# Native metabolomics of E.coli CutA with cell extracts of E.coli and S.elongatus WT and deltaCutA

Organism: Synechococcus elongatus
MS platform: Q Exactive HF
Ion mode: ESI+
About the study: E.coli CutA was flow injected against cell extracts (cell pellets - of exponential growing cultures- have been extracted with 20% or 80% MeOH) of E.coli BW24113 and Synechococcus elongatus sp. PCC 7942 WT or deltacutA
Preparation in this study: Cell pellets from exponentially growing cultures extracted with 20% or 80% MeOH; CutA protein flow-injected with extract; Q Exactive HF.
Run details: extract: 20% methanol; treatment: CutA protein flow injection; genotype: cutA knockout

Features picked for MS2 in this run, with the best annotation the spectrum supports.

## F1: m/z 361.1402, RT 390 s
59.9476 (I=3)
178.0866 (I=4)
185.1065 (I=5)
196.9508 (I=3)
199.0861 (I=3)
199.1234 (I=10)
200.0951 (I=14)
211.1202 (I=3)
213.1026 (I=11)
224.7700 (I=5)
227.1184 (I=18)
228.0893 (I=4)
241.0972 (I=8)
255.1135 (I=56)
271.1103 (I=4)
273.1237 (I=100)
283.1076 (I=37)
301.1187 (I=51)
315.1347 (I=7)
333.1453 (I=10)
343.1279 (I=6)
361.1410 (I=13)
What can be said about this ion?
C18H21N2O6+; most likely C18H20N2O6 as [M+H]+. No structure assigned. Estimated probability 0.96.
Candidates for C18H20N2O6 [M+H]+, with the chance of each: 0.09 CC1=C(CCC(=O)O)C(=Cc2[nH]c(C=O)c(C)c2CCC(=O)O)NC1=O (in silico) | 0.03 Cc1c(-c2[nH]c(C=O)c(CCC(=O)O)c2C)[nH]c(C=O)c1CCC(=O)O (in silico) | 0.03 Cc1c(C=O)[nH]c(-c2[nH]c(C=O)c(C)c2CCC(=O)O)c1CCC(=O)O (in silico) | 0.85 something else
Peak formulas, by exact mass: 361.1410 C18H21N2O6+ precursor | 333.1453 C17H21N2O5+ (CO lost) | 315.1347 C17H19N2O4+ (CH2O2 lost) | 301.1187 C16H17N2O4+ (C2H4O2 lost) | 283.1076 C16H15N2O3+ (C2H6O3 lost) | 273.1237 C15H17N2O3+ (C3H4O3 lost) | 255.1135 C15H15N2O2+ (C3H6O4 lost) | 241.0972 C14H13N2O2+ (C4H8O4 lost) | 227.1184 C14H15N2O+ (C4H6O5 lost) | 213.1026 C13H13N2O+ (C5H8O5 lost) | 200.0951 C12H12N2O+• | 199.1234 C13H15N2+ (C5H6O6 lost) | 178.0866 C10H12NO2+ (C8H9NO4 lost)

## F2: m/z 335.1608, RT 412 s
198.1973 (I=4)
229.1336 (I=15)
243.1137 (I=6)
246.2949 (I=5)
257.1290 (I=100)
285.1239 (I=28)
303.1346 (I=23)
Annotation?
C17H23N2O5+; most likely C17H22N2O5 as [M+H]+. No structure assigned. Estimated probability 0.92.
Peak formulas, by exact mass: 303.1346 C16H19N2O4+ (CH4O lost) | 285.1239 C16H17N2O3+ (CH6O2 lost) | 257.1290 C15H17N2O2+ (C2H6O3 lost) | 243.1137 C14H15N2O2+ (C3H8O3 lost) | 229.1336 C14H17N2O+ (C3H6O4 lost)

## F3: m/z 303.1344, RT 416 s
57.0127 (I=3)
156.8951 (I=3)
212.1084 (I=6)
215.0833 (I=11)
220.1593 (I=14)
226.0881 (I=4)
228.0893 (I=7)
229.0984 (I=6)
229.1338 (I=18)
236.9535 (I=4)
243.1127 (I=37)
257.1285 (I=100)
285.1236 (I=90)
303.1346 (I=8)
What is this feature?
C16H19N2O4+; most likely C16H18N2O4 as [M+H]+. No structure assigned. Estimated probability 0.96.
Candidates for C16H18N2O4 [M+H]+, with the chance of each: 0.25 C=CC1=C(C)C(=CC2=C(C)C(CCC(=O)O)C(=O)N2)NC1=O | 0.25 C=CC1=C(C)C(=O)NC1=CC1=C(C)C(CCC(=O)O)C(=O)N1 | 0.50 something else
Peak formulas, by exact mass: 303.1346 C16H19N2O4+ precursor | 285.1236 C16H17N2O3+ (H2O lost) | 257.1285 C15H17N2O2+ (CH2O2 lost) | 243.1127 C14H15N2O2+ (C2H4O2 lost) | 229.1338 C14H17N2O+ (C2H2O3 lost) | 229.0984 C13H13N2O2+ (C3H6O2 lost) | 212.1084 C14H14NO+ (C2H5NO3 lost)

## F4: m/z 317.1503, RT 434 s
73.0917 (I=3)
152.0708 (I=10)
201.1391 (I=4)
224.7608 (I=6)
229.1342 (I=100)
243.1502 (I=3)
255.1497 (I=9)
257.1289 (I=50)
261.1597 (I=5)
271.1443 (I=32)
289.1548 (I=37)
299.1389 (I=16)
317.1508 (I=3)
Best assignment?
C17H21N2O4+; most likely C17H20N2O4 as [M+H]+. No structure assigned. Class: Tetrapyrroles and derivatives. Estimated probability 0.86.
Candidates for C17H20N2O4 [M+H]+, with the chance of each: 0.11 CCC1=C(C)C(=O)NC1=Cc1[nH]c(C=O)c(CCC(=O)O)c1C (in silico) | 0.05 CCC1=C(C)C(=Cc2[nH]c(C=O)c(CCC(=O)O)c2C)NC1=O (in silico) | 0.84 something else
Peak formulas, by exact mass: 317.1508 C17H21N2O4+ precursor | 299.1389 C17H19N2O3+ (H2O lost) | 289.1548 C16H21N2O3+ (CO lost) | 271.1443 C16H19N2O2+ (CH2O2 lost) | 261.1597 C15H21N2O2+ (C2O2 lost) | 257.1289 C15H17N2O2+ (C2H4O2 lost) | 255.1497 C16H19N2O+ (CH2O3 lost) | 229.1342 C14H17N2O+ (C3H4O3 lost) | 201.1391 C13H17N2+ (C4H4O4 lost) | 152.0708 C8H10NO2+ (C9H11NO2 lost)

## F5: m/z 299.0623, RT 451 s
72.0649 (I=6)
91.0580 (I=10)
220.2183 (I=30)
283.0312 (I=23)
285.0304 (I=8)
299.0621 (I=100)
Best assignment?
No annotation.

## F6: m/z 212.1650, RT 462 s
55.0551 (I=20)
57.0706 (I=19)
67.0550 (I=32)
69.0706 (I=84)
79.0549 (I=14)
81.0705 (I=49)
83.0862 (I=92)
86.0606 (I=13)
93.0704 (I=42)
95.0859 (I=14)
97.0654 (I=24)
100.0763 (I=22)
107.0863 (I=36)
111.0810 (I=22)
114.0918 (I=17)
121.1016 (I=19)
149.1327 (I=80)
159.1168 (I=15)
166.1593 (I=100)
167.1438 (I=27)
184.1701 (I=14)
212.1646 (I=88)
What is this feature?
The ion is C12H22NO2+. Estimated probability 1.00.
Candidates, with the chance of each: 0.16 azacyclotridecane-2,13-dione, O=C1CCCCCCCCCCC(=O)N1 as [M+H]+ | 0.09 12-amino-12-oxododecanoic acid, NC(=O)CCCCCCCCCCC(=O)O as [M+H-H2O]+ (in silico) | 0.75 something else
Peak formulas, by exact mass: 212.1646 C12H22NO2+ precursor | 184.1701 C11H22NO+ (CO lost) | 167.1438 C11H19O+ (CH3NO lost) | 166.1593 C11H20N+ (CH2O2 lost) | 159.1168 C12H15+ (2 H2O + NH3 lost) | 149.1327 C11H17+ (CH5NO2 lost) | 121.1016 C9H13+ (C3H9NO2 lost) | 114.0918 C6H12NO+ (C6H10O lost) | 111.0810 C7H11O+ (C5H11NO lost) | 107.0863 C8H11+ (C4H11NO2 lost) | 100.0763 C5H10NO+ (C7H12O lost) | 97.0654 C6H9O+ (C6H13NO lost) | 95.0859 C7H11+ (C5H11NO2 lost) | 93.0704 C7H9+ (C5H13NO2 lost) | 86.0606 C4H8NO+ (C8H14O lost) | 83.0862 C6H11+ (C6H11NO2 lost) | 81.0705 C6H9+ (C6H13NO2 lost) | 79.0549 C6H7+ (C6H15NO2 lost) | 69.0706 C5H9+ (C7H13NO2 lost) | 67.0550 C5H7+ (C7H15NO2 lost) | 57.0706 C4H9+ (C8H13NO2 lost) | 55.0551 C4H7+ (C8H15NO2 lost)

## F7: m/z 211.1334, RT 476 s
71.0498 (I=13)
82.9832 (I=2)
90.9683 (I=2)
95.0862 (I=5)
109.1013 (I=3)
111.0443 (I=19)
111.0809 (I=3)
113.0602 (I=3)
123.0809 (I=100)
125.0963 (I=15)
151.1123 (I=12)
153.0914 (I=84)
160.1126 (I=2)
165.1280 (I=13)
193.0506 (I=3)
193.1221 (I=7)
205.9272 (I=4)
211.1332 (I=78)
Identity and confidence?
The ion is C12H19O3+. Estimated probability 1.00.
Peak formulas, by exact mass: 211.1332 C12H19O3+ precursor | 193.1221 C12H17O2+ (H2O lost) | 165.1280 C11H17O+ (CH2O2 lost) | 153.0914 C9H13O2+ (C3H6O lost) | 151.1123 C10H15O+ (C2H4O2 lost) | 125.0963 C8H13O+ (C4H6O2 lost) | 123.0809 C8H11O+ (C4H8O2 lost) | 111.0443 C6H7O2+ (C6H12O lost) | 95.0862 C7H11+ (C5H8O3 lost) | 71.0498 C4H7O+ (C8H12O2 lost)

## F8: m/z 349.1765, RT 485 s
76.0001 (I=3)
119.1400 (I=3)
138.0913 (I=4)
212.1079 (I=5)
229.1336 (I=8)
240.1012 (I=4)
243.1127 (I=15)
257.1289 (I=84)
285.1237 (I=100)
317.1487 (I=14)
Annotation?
C18H25N2O5+; most likely C18H24N2O5 as [M+H]+. No structure assigned. Estimated probability 0.92.
Peak formulas, by exact mass: 285.1237 C16H17N2O3+ (C2H8O2 lost) | 257.1289 C15H17N2O2+ (C3H8O3 lost) | 243.1127 C14H15N2O2+ (C4H10O3 lost) | 229.1336 C14H17N2O+ (C4H8O4 lost) | 212.1079 C14H14NO+ (C4H11NO4 lost) | 138.0913 C8H12NO+

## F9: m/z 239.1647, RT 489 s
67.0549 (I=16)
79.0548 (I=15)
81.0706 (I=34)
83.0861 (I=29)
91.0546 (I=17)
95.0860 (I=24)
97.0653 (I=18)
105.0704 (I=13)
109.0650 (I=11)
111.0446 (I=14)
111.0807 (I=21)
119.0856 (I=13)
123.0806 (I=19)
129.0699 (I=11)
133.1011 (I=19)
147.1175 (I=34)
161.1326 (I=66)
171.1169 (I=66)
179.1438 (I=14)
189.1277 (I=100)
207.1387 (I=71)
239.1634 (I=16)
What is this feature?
The ion is C14H23O3+. Estimated probability 1.00.
Peak formulas, by exact mass: 239.1634 C14H23O3+ precursor | 207.1387 C13H19O2+ (CH4O lost) | 189.1277 C13H17O+ (CH6O2 lost) | 179.1438 C12H19O+ (C2H4O2 lost) | 171.1169 C13H15+ (CH8O3 lost) | 161.1326 C12H17+ (C2H6O3 lost) | 147.1175 C11H15+ (C3H8O3 lost) | 133.1011 C10H13+ (C4H10O3 lost) | 129.0699 C10H9+ (C4H14O3 lost) | 123.0806 C8H11O+ (C6H12O2 lost) | 119.0856 C9H11+ (C5H12O3 lost) | 111.0807 C7H11O+ (C7H12O2 lost) | 111.0446 C6H7O2+ (C8H16O lost) | 109.0650 C7H9O+ (C7H14O2 lost) | 105.0704 C8H9+ (C6H14O3 lost) | 97.0653 C6H9O+ (C8H14O2 lost) | 95.0860 C7H11+ (C7H12O3 lost) | 91.0546 C7H7+ (C7H16O3 lost) | 83.0861 C6H11+ (C8H12O3 lost) | 81.0706 C6H9+ (C8H14O3 lost) | 79.0548 C6H7+ (C8H16O3 lost) | 67.0549 C5H7+ (C9H16O3 lost)

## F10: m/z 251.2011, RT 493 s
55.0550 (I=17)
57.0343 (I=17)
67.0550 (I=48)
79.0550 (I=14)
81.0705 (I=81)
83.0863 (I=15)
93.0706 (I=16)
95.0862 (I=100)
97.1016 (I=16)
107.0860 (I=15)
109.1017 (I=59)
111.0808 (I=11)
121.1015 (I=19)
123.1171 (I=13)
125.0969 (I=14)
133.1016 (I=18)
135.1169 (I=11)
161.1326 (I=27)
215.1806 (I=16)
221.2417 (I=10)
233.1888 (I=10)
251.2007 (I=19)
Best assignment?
The ion is C16H27O2+. Class: Fatty Acyls. Estimated probability 1.00.
Peak formulas, by exact mass: 251.2007 C16H27O2+ precursor | 215.1806 C16H23+ (2 H2O lost) | 161.1326 C12H17+ (C4H10O2 lost) | 135.1169 C10H15+ (C6H12O2 lost) | 133.1016 C10H13+ (C6H14O2 lost) | 125.0969 C8H13O+ (C8H14O lost) | 123.1171 C9H15+ (C7H12O2 lost) | 121.1015 C9H13+ (C7H14O2 lost) | 111.0808 C7H11O+ (C9H16O lost) | 109.1017 C8H13+ (C8H14O2 lost) | 107.0860 C8H11+ (C8H16O2 lost) | 97.1016 C7H13+ (C9H14O2 lost) | 95.0862 C7H11+ (C9H16O2 lost) | 93.0706 C7H9+ (C9H18O2 lost) | 83.0863 C6H11+ (C10H16O2 lost) | 81.0705 C6H9+ (C10H18O2 lost) | 79.0550 C6H7+ (C10H20O2 lost) | 67.0550 C5H7+ (C11H20O2 lost) | 57.0343 C3H5O+ (C13H22O lost) | 55.0550 C4H7+ (C12H20O2 lost)

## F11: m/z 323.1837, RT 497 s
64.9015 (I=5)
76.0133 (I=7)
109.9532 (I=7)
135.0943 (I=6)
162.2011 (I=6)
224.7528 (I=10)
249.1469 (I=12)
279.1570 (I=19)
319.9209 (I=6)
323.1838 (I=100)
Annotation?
No confident match or formula.

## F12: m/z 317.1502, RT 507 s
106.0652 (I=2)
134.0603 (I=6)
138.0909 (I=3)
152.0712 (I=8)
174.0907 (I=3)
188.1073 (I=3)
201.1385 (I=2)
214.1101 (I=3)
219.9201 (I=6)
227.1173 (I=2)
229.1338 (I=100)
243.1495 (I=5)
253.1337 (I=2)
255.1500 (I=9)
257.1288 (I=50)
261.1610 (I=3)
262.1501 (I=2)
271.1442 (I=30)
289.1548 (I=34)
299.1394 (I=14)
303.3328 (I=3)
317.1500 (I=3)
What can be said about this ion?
C17H21N2O4+; most likely C17H20N2O4 as [M+H]+. No structure assigned. Estimated probability 0.86.
Candidates for C17H20N2O4 [M+H]+, with the chance of each: 0.11 CCC1=C(C)C(=O)NC1=Cc1[nH]c(C=O)c(CCC(=O)O)c1C (in silico) | 0.05 CCC1=C(C)C(=Cc2[nH]c(C=O)c(CCC(=O)O)c2C)NC1=O (in silico) | 0.84 something else
Peak formulas, by exact mass: 317.1500 C17H21N2O4+ precursor | 299.1394 C17H19N2O3+ (H2O lost) | 289.1548 C16H21N2O3+ (CO lost) | 271.1442 C16H19N2O2+ (CH2O2 lost) | 257.1288 C15H17N2O2+ (C2H4O2 lost) | 255.1500 C16H19N2O+ (CH2O3 lost) | 243.1495 C15H19N2O+ (C2H2O3 lost) | 229.1338 C14H17N2O+ (C3H4O3 lost) | 152.0712 C8H10NO2+ (C9H11NO2 lost) | 134.0603 C8H8NO+ (C9H13NO3 lost)
